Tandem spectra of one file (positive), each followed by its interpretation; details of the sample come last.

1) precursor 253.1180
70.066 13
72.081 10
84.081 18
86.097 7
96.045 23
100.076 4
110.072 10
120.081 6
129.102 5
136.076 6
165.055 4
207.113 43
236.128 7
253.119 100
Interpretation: Composition C12H17N2O4+; not identified further. Likely class: Carboxylic acids and derivatives. Estimated probability 1.00. It comes off at 0.6 min.
Chance of each structure for C12H16N2O4 [M+H]+: 3-methyl-2-[(2-pyridin-3-yloxyacetyl)amino]butanoic acid, CC(C)C(NC(=O)COc1cccnc1)C(=O)O: 0.16; other: 0.84
Fragment ions: 70.066: C4H8N+; 72.081: C4H10N+; 84.081: C5H10N+; 86.097: C5H12N+; 96.045: C5H6NO+; 100.076: C5H10NO+; 120.081: C8H10N+; 129.102: C6H13N2O+; 136.076: C8H10NO+; 165.055: C9H9O3+ (loss of C3H8N2O); 207.113: C11H15N2O2+ (loss of CH2O2); 253.119: precursor

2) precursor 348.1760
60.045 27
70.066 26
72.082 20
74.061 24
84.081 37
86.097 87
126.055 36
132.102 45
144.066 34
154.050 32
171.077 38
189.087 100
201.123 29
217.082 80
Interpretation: Likely formula C14H25N3O7 ([M+H]+, ion C14H26N3O7+). Estimated probability 0.97. It comes off at 0.7 min.
Fragment ions: 60.045: C2H6NO+; 70.066: C4H8N+; 72.082: C4H10N+; 74.061: C3H8NO+; 84.081: C5H10N+; 86.097: C5H12N+; 126.055: C6H8NO2+; 132.102: C6H14NO2+; 144.066: C6H10NO3+; 154.050: C7H8NO3+; 171.077: C7H11N2O3+; 189.087: C7H13N2O4+; 201.123: C9H17N2O3+; 217.082: C8H13N2O5+

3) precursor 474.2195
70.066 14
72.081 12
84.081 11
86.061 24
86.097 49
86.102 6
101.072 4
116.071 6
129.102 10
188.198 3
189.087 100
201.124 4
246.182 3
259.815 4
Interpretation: Composition C19H32N5O9+; not identified further. Estimated probability 0.98. It comes off at 0.7 min.
Fragment ions: 70.066: C4H8N+; 72.081: C4H10N+; 84.081: C5H10N+; 86.061: C4H8NO+; 86.097: C5H12N+; 116.071: C5H10NO2+; 129.102: C6H13N2O+; 189.087: C7H13N2O4+

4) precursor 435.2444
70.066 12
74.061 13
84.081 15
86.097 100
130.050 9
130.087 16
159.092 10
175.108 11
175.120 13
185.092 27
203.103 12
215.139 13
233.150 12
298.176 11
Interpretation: Likely formula C18H34N4O8 ([M+H]+, ion C18H35N4O8+). Likely class: Polypeptides. Estimated probability 0.97. It comes off at 0.7 min.
Chance of each structure for C18H34N4O8 [M+H]+: CC(C)CC(NC(=O)C(NC(=O)C(N)C(C)O)C(C)O)C(=O)NC(C(=O)O)C(C)O (in silico): 0.12; other: 0.88
Fragment ions: 70.066: C4H8N+; 74.061: C3H8NO+; 84.081: C5H10N+; 86.097: C5H12N+; 130.050: C5H8NO3+; 130.087: C6H12NO2+; 159.092: C10H11N2+; 175.108: C7H15N2O3+; 175.120: C6H15N4O2+; 185.092: C8H13N2O3+; 203.103: C8H15N2O4+; 215.139: C10H19N2O3+; 233.150: C10H21N2O4+; 298.176: C14H24N3O4+

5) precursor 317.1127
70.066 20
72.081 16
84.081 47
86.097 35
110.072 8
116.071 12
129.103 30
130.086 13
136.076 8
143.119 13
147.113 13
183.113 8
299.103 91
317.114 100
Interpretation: Formula C16H16N2O5 ([M+H]+), rings plus double bonds: 10. No structure assigned. It comes off at 1.1 min.
Fragment ions: 70.066: C4H8N+; 72.081: C4H10N+; 84.081: C5H10N+; 116.071: C5H10NO2+; 130.086: C6H12NO2+; 136.076: C8H10NO+; 299.103: C16H15N2O4+ (loss of H2O); 317.114: precursor

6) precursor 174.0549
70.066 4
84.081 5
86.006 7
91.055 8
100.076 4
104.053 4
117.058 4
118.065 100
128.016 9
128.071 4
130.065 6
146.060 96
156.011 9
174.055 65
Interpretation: Composition C10H8NO2+; not identified further. Estimated probability 1.00. It comes off at 0.9 min.
Fragment ions: 91.055: C7H7+ (loss of C3HNO2); 118.065: C8H8N+ (loss of C2O2); 130.065: C9H8N+ (loss of CO2); 146.060: C9H8NO+ (loss of CO); 174.055: precursor

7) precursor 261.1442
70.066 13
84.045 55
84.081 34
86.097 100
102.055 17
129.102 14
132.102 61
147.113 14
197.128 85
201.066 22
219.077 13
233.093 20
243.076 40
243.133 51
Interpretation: Likely formula C11H20N2O5 ([M+H]+, ion C11H21N2O5+). Estimated probability 0.96. It comes off at 0.6 min.
Chance of each structure for C11H20N2O5 [M+H]+: Glu-Leu, CC(C)CC(NC(=O)C(N)CCC(=O)O)C(=O)O: 0.19; glutamylisoleucine, CCC(C)C(NC(=O)C(N)CCC(=O)O)C(=O)O: 0.10; other: 0.71
Fragment ions: 70.066: C4H8N+; 84.045: C4H6NO+; 84.081: C5H10N+; 86.097: C5H12N+; 102.055: C4H8NO2+; 129.102: C6H13N2O+; 132.102: C6H14NO2+; 147.113: C6H15N2O2+; 197.128: C10H17N2O2+ (loss of CH2O2 + H2O)

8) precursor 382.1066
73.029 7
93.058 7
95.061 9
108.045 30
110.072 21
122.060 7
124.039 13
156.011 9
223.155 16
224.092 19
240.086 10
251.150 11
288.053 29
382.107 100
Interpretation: Likely formula C16H19N3O6S ([M+H]+, ion C16H20N3O6S+). Likely class: Benzene and substituted derivatives. Estimated probability 0.97. It comes off at 1.1 min.
Chance of each structure for C16H19N3O6S [M+H]+: O=S(=O)(Nc1ccccn1)c1ccc(NC2OCC(O)C(O)C2O)cc1 (in silico): 0.22; O=S(=O)(Nc1ccccn1)c1ccc(N=CC(O)C(O)C(O)CO)cc1: 0.05; other: 0.73
Fragment ions: 73.029: C3H5O2+; 93.058: C6H7N+•; 95.061: C5H7N2+; 108.045: C6H6NO+; 110.072: C5H8N3+; 122.060: C7H8NO+; 124.039: C6H6NO2+; 156.011: C6H6NO2S+; 224.092: C11H14NO4+; 240.086: C11H14NO5+; 288.053: C11H14NO6S+ (loss of C5H6N2); 382.107: precursor

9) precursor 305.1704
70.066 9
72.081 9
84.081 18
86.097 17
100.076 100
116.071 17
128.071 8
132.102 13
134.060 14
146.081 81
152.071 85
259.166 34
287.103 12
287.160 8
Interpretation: Likely formula C13H24N2O6 ([M+H]+, ion C13H25N2O6+). Estimated probability 0.95. It comes off at 0.9 min.
Chance of each structure for C13H24N2O6 [M+H]+: CCC(C)C(NC(=O)C(NC(C)C(=O)O)C(C)O)C(=O)O (in silico): 0.05; CCC(C)C(NC(=O)C(C)NC(C(=O)O)C(C)O)C(=O)O (in silico): 0.05; other: 0.90
Fragment ions: 70.066: C4H8N+; 72.081: C4H10N+; 84.081: C5H10N+; 86.097: C5H12N+; 100.076: C5H10NO+; 116.071: C5H10NO2+; 128.071: C6H10NO2+; 132.102: C6H14NO2+; 134.060: C8H8NO+; 146.081: C6H12NO3+; 152.071: C8H10NO2+; 259.166: C12H23N2O4+ (loss of CH2O2); 287.160: C13H23N2O5+ (loss of H2O)

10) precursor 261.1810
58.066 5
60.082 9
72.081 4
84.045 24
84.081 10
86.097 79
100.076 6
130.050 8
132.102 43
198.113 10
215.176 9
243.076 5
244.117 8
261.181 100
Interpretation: Composition C12H25N2O4+; not identified further. Likely class: Carboxylic acids and derivatives. Estimated probability 0.96. It comes off at 0.9 min.
Fragment ions: 58.066: C3H8N+; 60.082: C3H10N+; 72.081: C4H10N+; 84.045: C4H6NO+; 84.081: C5H10N+; 86.097: C5H12N+; 100.076: C5H10NO+; 130.050: C5H8NO3+; 132.102: C6H14NO2+; 198.113: C10H16NO3+ (loss of C2H9NO); 215.176: C11H23N2O2+ (loss of CH2O2); 261.181: precursor

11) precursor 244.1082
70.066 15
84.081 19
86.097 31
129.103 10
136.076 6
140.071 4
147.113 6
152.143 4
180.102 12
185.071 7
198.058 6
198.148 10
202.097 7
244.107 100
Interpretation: Best formula C13H13N3O2 as [M+H]+; not identified further. It comes off at 1.1 min.
Fragment ions: 70.066: C4H8N+; 84.081: C5H10N+; 136.076: C8H10NO+; 140.071: C7H10NO2+; 185.071: C11H9N2O+ (loss of C2H5NO); 202.097: C11H12N3O+ (loss of C2H2O); 244.107: precursor

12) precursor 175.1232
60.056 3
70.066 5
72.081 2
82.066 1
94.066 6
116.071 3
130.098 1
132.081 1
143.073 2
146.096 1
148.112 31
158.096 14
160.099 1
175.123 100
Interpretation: Likely formula C11H14N2 ([M+H]+, ion C11H15N2+). Estimated probability 0.87. It comes off at 0.6 min.
Fragment ions: 70.066: C4H8N+; 72.081: C4H10N+; 94.066: C6H8N+ (loss of C5H7N); 132.081: C9H10N+ (loss of C2H5N); 148.112: C10H14N+ (loss of HCN); 158.096: C11H12N+ (loss of NH3); 175.123: precursor

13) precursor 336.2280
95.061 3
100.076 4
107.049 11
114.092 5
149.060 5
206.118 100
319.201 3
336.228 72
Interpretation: Likely formula C18H29N3O3 ([M+H]+, ion C18H30N3O3+). Likely class: Phenols. Estimated probability 0.98. It comes off at 1.1 min.
Chance of each structure for C18H29N3O3 [M+H]+: CC(=O)NCCCCNCCCNC(=O)CCc1ccc(O)cc1 (in silico): 0.22; other: 0.78
Fragment ions: 107.049: C7H7O+; 114.092: C6H12NO+; 149.060: C9H9O2+; 206.118: C12H16NO2+; 336.228: precursor

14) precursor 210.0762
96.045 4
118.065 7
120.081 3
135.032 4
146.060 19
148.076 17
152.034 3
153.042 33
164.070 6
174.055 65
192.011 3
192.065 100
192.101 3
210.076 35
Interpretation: Likely formula C10H11NO4 ([M+H]+, ion C10H12NO4+). Estimated probability 0.94. It comes off at 0.8 min.
Chance of each structure for C10H11NO4 [M+H]+: CC(=O)CNc1cc(C(=O)O)ccc1O: 0.24; other: 0.76
Fragment ions: 96.045: C5H6NO+; 118.065: C8H8N+ (loss of C2H4O4); 146.060: C9H8NO+ (loss of CH2O2 + H2O); 148.076: C9H10NO+ (loss of CH2O3); 153.042: C7H7NO3+•; 164.070: C9H10NO2+ (loss of CH2O2); 174.055: C10H8NO2+ (loss of 2 H2O); 192.065: C10H10NO3+ (loss of H2O); 210.076: precursor

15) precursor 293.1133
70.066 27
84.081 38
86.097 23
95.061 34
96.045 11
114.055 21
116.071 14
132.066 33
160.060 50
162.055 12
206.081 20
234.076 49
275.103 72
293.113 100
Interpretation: Likely formula C14H16N2O5 ([M+H]+, ion C14H17N2O5+). Estimated probability 0.82. It comes off at 0.6 min.
Fragment ions: 70.066: C4H8N+; 84.081: C5H10N+; 86.097: C5H12N+; 95.061: C5H7N2+; 96.045: C5H6NO+; 114.055: C5H8NO2+; 116.071: C5H10NO2+; 132.066: C5H10NO3+; 160.060: C6H10NO4+; 162.055: C9H8NO2+; 206.081: C11H12NO3+ (loss of C3H5NO2); 234.076: C12H12NO4+ (loss of C2H5NO); 275.103: C14H15N2O4+ (loss of H2O); 293.113: precursor

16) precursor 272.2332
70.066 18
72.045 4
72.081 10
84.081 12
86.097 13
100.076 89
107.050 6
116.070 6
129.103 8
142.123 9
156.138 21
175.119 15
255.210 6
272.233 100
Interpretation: Likely formula C14H29N3O2 ([M+H]+, ion C14H30N3O2+). Estimated probability 0.89. It comes off at 1.1 min.
Fragment ions: 70.066: C4H8N+; 72.045: C3H6NO+; 72.081: C4H10N+; 84.081: C5H10N+; 86.097: C5H12N+; 100.076: C5H10NO+; 107.050: C7H7O+; 116.070: C5H10NO2+; 129.103: C6H13N2O+; 142.123: C8H16NO+; 156.138: C9H18NO+; 272.233: precursor

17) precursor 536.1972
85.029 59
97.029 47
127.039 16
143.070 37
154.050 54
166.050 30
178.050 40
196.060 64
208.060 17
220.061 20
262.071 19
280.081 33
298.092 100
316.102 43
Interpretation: The ion is best explained as C22H34NO14+. It comes off at 0.6 min.
Fragment ions: 85.029: C4H5O2+; 97.029: C5H5O2+; 127.039: C6H7O3+; 143.070: C7H11O3+; 154.050: C7H8NO3+; 166.050: C8H8NO3+; 178.050: C9H8NO3+; 196.060: C9H10NO4+; 208.060: C10H10NO4+; 220.061: C11H10NO4+; 262.071: C13H12NO5+; 280.081: C13H14NO6+; 298.092: C13H16NO7+; 316.102: C13H18NO8+

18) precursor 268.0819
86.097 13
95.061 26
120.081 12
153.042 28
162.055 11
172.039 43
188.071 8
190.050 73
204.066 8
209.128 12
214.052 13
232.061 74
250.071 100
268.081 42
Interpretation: Likely formula C12H13NO6 ([M+H]+, ion C12H14NO6+). Estimated probability 0.85. It comes off at 1.1 min.
Fragment ions: 120.081: C8H10N+; 153.042: C7H7NO3+•; 162.055: C9H8NO2+; 172.039: C10H6NO2+ (loss of C2H8O4); 188.071: C11H10NO2+ (loss of CH4O4); 190.050: C10H8NO3+ (loss of C2H6O3); 204.066: C11H10NO3+ (loss of CH2O2 + H2O); 232.061: C12H10NO4+ (loss of 2 H2O); 250.071: C12H12NO5+ (loss of H2O); 268.081: precursor

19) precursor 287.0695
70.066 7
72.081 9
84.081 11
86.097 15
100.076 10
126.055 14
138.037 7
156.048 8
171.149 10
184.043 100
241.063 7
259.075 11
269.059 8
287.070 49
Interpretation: Composition C11H15N2O5S+; not identified further. Estimated probability 0.99. It comes off at 0.6 min.
Fragment ions: 70.066: C4H8N+; 72.081: C4H10N+; 84.081: C5H10N+; 86.097: C5H12N+; 100.076: C5H10NO+; 126.055: C6H8NO2+; 138.037: C7H8NS+; 156.048: C7H10NOS+; 184.043: C8H10NO2S+; 259.075: C10H15N2O4S+ (loss of CO); 269.059: C11H13N2O4S+ (loss of H2O); 287.070: precursor

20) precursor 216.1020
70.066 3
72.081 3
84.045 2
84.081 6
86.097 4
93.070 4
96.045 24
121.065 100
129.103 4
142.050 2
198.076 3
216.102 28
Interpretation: Composition C13H14NO2+; not identified further. Estimated probability 1.00. It comes off at 0.7 min.
Fragment ions: 84.081: C5H10N+; 96.045: C5H6NO+; 121.065: C8H9O+ (loss of C5H5NO); 216.102: precursor

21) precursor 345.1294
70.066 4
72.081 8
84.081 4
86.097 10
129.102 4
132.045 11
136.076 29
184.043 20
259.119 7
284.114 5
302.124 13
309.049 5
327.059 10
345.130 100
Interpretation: Composition C14H21N2O8+; not identified further. Another ion of the same compound would help confirm this. Estimated probability 0.90. It comes off at 0.8 min.
Fragment ions: 70.066: C4H8N+; 72.081: C4H10N+; 84.081: C5H10N+; 86.097: C5H12N+; 129.102: C6H13N2O+; 132.045: C8H6NO+; 136.076: C8H10NO+; 284.114: C13H18NO6+ (loss of CH3NO2); 302.124: C13H20NO7+ (loss of HNCO); 345.130: precursor

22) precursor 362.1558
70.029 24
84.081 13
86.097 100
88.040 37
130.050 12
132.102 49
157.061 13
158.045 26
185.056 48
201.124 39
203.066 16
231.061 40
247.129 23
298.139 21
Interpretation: Likely formula C14H23N3O8 ([M+H]+, ion C14H24N3O8+). Estimated probability 0.98. It comes off at 1.1 min.
Chance of each structure for C14H23N3O8 [M+H]+: Asp-Asp-Ile, CCC(C)C(NC(=O)C(CC(=O)O)NC(=O)C(N)CC(=O)O)C(=O)O: 0.12; Asp-Asp-Leu, CC(C)CC(NC(=O)C(CC(=O)O)NC(=O)C(N)CC(=O)O)C(=O)O: 0.11; other: 0.77
Fragment ions: 70.029: C3H4NO+; 84.081: C5H10N+; 86.097: C5H12N+; 88.040: C3H6NO2+; 130.050: C5H8NO3+; 132.102: C6H14NO2+; 157.061: C6H9N2O3+; 158.045: C6H8NO4+; 185.056: C7H9N2O4+; 201.124: C9H17N2O3+; 203.066: C7H11N2O5+; 231.061: C8H11N2O6+; 247.129: C10H19N2O5+; 298.139: C13H20N3O5+ (loss of CH2O2 + H2O)

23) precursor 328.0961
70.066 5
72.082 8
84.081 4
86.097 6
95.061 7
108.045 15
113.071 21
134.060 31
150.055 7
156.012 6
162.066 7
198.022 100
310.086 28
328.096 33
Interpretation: Likely formula C13H17N3O5S ([M+H]+, ion C13H18N3O5S+). Estimated probability 0.91. It comes off at 1.1 min.
Chance of each structure for C13H17N3O5S [M+H]+: CC(=O)Nc1ccc(S(=O)(=O)NN=C(C)CCC(=O)O)cc1: 0.11; other: 0.89
Fragment ions: 70.066: C4H8N+; 72.082: C4H10N+; 84.081: C5H10N+; 86.097: C5H12N+; 95.061: C5H7N2+; 108.045: C6H6NO+; 113.071: C5H9N2O+; 134.060: C8H8NO+; 150.055: C8H8NO2+; 156.012: C6H6NO2S+; 162.066: C8H8N3O+; 198.022: C8H8NO3S+; 310.086: C13H16N3O4S+ (loss of H2O); 328.096: precursor

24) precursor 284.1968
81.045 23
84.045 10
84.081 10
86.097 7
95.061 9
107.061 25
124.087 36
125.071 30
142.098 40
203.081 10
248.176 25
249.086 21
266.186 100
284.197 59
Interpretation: Likely formula C14H25N3O3 ([M+H]+, ion C14H26N3O3+). Estimated probability 0.95. It comes off at 0.7 min.
Chance of each structure for C14H25N3O3 [M+H]+: CCCCCC(O)CC(=O)NC(CO)Cc1cnc[nH]1 (in silico): 0.07; CCC(O)CCCCC(=O)NC(CO)Cc1cnc[nH]1 (in silico): 0.03; O=C(CCCCCCCO)NC(CO)Cc1cnc[nH]1 (in silico): 0.03; other: 0.87
Fragment ions: 81.045: C4H5N2+; 84.045: C4H6NO+; 84.081: C5H10N+; 86.097: C5H12N+; 95.061: C5H7N2+; 107.061: C6H7N2+; 124.087: C6H10N3+; 125.071: C6H9N2O+; 142.098: C6H12N3O+; 248.176: C14H22N3O+ (loss of 2 H2O); 266.186: C14H24N3O2+ (loss of H2O); 284.197: precursor

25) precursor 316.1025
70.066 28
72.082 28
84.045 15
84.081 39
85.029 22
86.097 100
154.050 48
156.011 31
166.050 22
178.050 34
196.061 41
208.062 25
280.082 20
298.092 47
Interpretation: Likely formula C13H17NO8 ([M+H]+, ion C13H18NO8+). Estimated probability 0.98. It comes off at 0.8 min.
Fragment ions: 70.066: C4H8N+; 72.082: C4H10N+; 84.045: C4H6NO+; 84.081: C5H10N+; 85.029: C4H5O2+; 86.097: C5H12N+; 154.050: C7H8NO3+; 166.050: C8H8NO3+; 178.050: C9H8NO3+; 196.061: C9H10NO4+; 208.062: C10H10NO4+; 280.082: C13H14NO6+ (loss of 2 H2O); 298.092: C13H16NO7+ (loss of H2O)

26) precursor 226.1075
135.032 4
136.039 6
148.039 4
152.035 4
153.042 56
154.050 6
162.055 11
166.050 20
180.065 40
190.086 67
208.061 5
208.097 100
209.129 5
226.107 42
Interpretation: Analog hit: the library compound | O=C(O)c1ccc(O)c(NCC(O)CO)c1 | [M+H]+ | delta -1.9793 | +CH2 -O. So [M+H]+ of C11H15NO4. The formula is firmer than the structure. It comes off at 0.8 min.
Fragment ions: 136.039: C7H6NO2+ (loss of C4H10O2); 148.039: C8H6NO2+ (loss of C3H10O2); 152.035: C7H6NO3+ (loss of C4H10O); 153.042: C7H7NO3+•; 154.050: C7H8NO3+ (loss of C4H8O); 162.055: C9H8NO2+ (loss of C2H8O2); 166.050: C8H8NO3+ (loss of C3H8O); 180.065: C9H10NO3+ (loss of C2H6O); 190.086: C11H12NO2+ (loss of 2 H2O); 208.097: C11H14NO3+ (loss of H2O); 226.107: precursor

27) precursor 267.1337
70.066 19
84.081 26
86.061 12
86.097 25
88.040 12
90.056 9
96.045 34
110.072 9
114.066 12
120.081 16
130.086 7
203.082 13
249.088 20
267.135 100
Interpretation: Likely formula C13H18N2O4 ([M+H]+, ion C13H19N2O4+). Estimated probability 0.78. It comes off at 0.6 min.
Chance of each structure for C13H18N2O4 [M+H]+: H-Thr-Phe-OH, CC(O)C(N)C(=O)NC(Cc1ccccc1)C(=O)O: 0.22; other: 0.78
Fragment ions: 70.066: C4H8N+; 84.081: C5H10N+; 86.061: C4H8NO+; 86.097: C5H12N+; 88.040: C3H6NO2+; 90.056: C3H8NO2+; 96.045: C5H6NO+; 120.081: C8H10N+; 130.086: C6H12NO2+; 203.082: C11H11N2O2+ (loss of C2H8O2); 267.135: precursor

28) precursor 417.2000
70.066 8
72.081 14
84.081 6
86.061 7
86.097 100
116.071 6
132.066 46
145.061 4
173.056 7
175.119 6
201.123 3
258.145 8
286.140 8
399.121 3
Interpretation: Likely formula C17H28N4O8 ([M+H]+, ion C17H29N4O8+). Likely class: Carboxylic acids and derivatives. Estimated probability 0.97. It comes off at 0.7 min.
Chance of each structure for C17H28N4O8 [M+H]+: CCC(C)C(NC(=O)C(CC(=O)O)NC(=O)CN)C(=O)N1CC(O)CC1C(=O)O (in silico): 0.15; CC(C)CC(NC(=O)C(CC(=O)O)NC(=O)CN)C(=O)N1CC(O)CC1C(=O)O (in silico): 0.04; other: 0.81
Fragment ions: 70.066: C4H8N+; 72.081: C4H10N+; 84.081: C5H10N+; 86.061: C4H8NO+; 86.097: C5H12N+; 116.071: C5H10NO2+; 132.066: C5H10NO3+; 145.061: C5H9N2O3+; 173.056: C6H9N2O4+; 175.119: C6H15N4O2+; 258.145: C11H20N3O4+; 286.140: C12H20N3O5+

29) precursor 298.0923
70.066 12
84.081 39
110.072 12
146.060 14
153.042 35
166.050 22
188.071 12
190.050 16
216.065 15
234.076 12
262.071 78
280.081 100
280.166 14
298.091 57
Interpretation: Composition C13H16NO7+; not identified further. Estimated probability 1.00. Possibly an in-source product of scan 25. It comes off at 0.8 min.
Fragment ions: 70.066: C4H8N+; 84.081: C5H10N+; 146.060: C9H8NO+; 153.042: C7H7NO3+•; 166.050: C8H8NO3+; 188.071: C11H10NO2+; 190.050: C10H8NO3+; 216.065: C12H10NO3+ (loss of CH6O4); 234.076: C12H12NO4+ (loss of CH2O2 + H2O); 262.071: C13H12NO5+ (loss of 2 H2O); 280.081: C13H14NO6+ (loss of H2O); 298.091: precursor

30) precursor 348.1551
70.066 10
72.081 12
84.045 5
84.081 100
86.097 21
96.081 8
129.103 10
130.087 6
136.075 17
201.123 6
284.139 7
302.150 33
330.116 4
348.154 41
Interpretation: Best ion formula, uncertain: C17H22N3O5+. Another ion of the same compound would help confirm this. Estimated probability 0.67. It comes off at 1.0 min.
Fragment ions: 70.066: C4H8N+; 72.081: C4H10N+; 84.045: C4H6NO+; 84.081: C5H10N+; 86.097: C5H12N+; 96.081: C6H10N+; 129.103: C6H13N2O+; 130.087: C6H12NO2+; 136.075: C8H10NO+; 201.123: C9H17N2O3+; 284.139: C16H18N3O2+ (loss of CH2O2 + H2O); 302.150: C16H20N3O3+ (loss of CH2O2); 348.154: precursor

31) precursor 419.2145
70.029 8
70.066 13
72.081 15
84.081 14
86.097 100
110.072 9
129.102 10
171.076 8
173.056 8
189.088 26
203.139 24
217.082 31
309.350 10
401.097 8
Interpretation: Likely formula C17H30N4O8 ([M+H]+, ion C17H31N4O8+). Estimated probability 0.93. It comes off at 0.7 min.
Fragment ions: 70.029: C3H4NO+; 70.066: C4H8N+; 72.081: C4H10N+; 84.081: C5H10N+; 86.097: C5H12N+; 110.072: C5H8N3+; 129.102: C6H13N2O+; 171.076: C7H11N2O3+; 173.056: C6H9N2O4+; 189.088: C7H13N2O4+; 203.139: C9H19N2O3+; 217.082: C8H13N2O5+

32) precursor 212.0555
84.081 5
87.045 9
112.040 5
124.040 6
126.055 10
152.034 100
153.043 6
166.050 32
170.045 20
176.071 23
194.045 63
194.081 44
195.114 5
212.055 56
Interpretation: Likely formula C9H9NO5 ([M+H]+, ion C9H10NO5+). Estimated probability 0.96. It comes off at 0.7 min.
Fragment ions: 87.045: C4H7O2+; 112.040: C5H6NO2+; 124.040: C6H6NO2+ (loss of C3H4O3); 126.055: C6H8NO2+ (loss of C3H2O3); 152.034: C7H6NO3+ (loss of C2H4O2); 166.050: C8H8NO3+ (loss of CH2O2); 170.045: C7H8NO4+ (loss of C2H2O); 194.045: C9H8NO4+ (loss of H2O); 212.055: precursor

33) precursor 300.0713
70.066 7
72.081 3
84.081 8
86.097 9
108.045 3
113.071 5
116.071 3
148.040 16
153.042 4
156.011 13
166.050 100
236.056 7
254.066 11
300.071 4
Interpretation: Likely formula C12H13NO8 ([M+H]+, ion C12H14NO8+). Estimated probability 0.96. It comes off at 0.9 min.
Fragment ions: 70.066: C4H8N+; 84.081: C5H10N+; 148.040: C8H6NO2+; 166.050: C8H8NO3+; 236.056: C11H10NO5+ (loss of CH2O2 + H2O); 254.066: C11H12NO6+ (loss of CH2O2); 300.071: precursor

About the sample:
Source: Homo sapiens
Acquired on: Q Exactive
Extract: methanol-water (1:1)
Material: feces
Time: visit T1
Clinical group: rheumatoid arthritis
Method: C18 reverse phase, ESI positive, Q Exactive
Treatment: anti-inflammatory diet
Project: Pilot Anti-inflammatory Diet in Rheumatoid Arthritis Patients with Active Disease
